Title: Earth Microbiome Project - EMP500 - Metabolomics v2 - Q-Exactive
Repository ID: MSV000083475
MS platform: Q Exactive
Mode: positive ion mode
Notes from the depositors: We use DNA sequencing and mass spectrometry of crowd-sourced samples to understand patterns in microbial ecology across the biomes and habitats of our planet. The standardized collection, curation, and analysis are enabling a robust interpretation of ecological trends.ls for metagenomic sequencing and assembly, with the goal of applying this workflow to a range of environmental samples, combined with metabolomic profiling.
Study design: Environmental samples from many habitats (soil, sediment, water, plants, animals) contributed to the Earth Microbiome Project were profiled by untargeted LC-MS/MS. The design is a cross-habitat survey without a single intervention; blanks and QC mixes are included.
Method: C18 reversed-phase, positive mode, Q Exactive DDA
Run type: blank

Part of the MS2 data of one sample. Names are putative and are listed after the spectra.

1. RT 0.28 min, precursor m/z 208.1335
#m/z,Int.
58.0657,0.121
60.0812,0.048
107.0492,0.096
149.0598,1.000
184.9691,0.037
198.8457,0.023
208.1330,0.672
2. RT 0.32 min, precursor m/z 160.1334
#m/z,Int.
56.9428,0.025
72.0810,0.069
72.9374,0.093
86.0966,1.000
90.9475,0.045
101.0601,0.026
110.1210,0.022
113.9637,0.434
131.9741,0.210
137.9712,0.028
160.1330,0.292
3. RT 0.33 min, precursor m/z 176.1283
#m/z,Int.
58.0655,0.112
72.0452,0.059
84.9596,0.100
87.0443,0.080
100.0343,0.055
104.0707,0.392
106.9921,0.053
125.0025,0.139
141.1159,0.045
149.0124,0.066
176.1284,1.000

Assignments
1 (208.1335): Ion formula C12H18NO2+; adduct and structure open.
Assigned peaks: 58.0657 C3H8N+ (loss of C9H10O2) | 60.0812 C3H10N+ (loss of C9H8O2) | 107.0492 C7H7O+ (loss of C5H11NO) | 149.0598 C9H9O2+ (loss of C3H9N) | 208.1330 C12H18NO2+ (precursor)
2 (160.1334): Ion formula C8H18NO2+; adduct and structure open.
Assigned peaks: 72.0810 C4H10N+ (loss of C4H8O2) | 86.0966 C5H12N+ (loss of C3H6O2) | 160.1330 C8H18NO2+ (precursor)
3 (176.1283): Likely formula C8H17NO3 ([M+H]+, ion C8H18NO3+).
Assigned peaks: 58.0655 C3H8N+ (loss of C5H10O3) | 72.0452 C3H6NO+ (loss of C5H12O2) | 87.0443 C4H7O2+ (loss of C4H11NO) | 104.0707 C4H10NO2+ (loss of C4H8O) | 176.1284 C8H18NO3+ (precursor)
Candidates for C8H17NO3 [M+H]+, with the chance of each: (1-hydroxy-2-methylpropan-2-yl) 2-(dimethylamino)acetate, CN(C)CC(=O)OC(C)(C)CO, p=0.12 | none of these, p=0.88
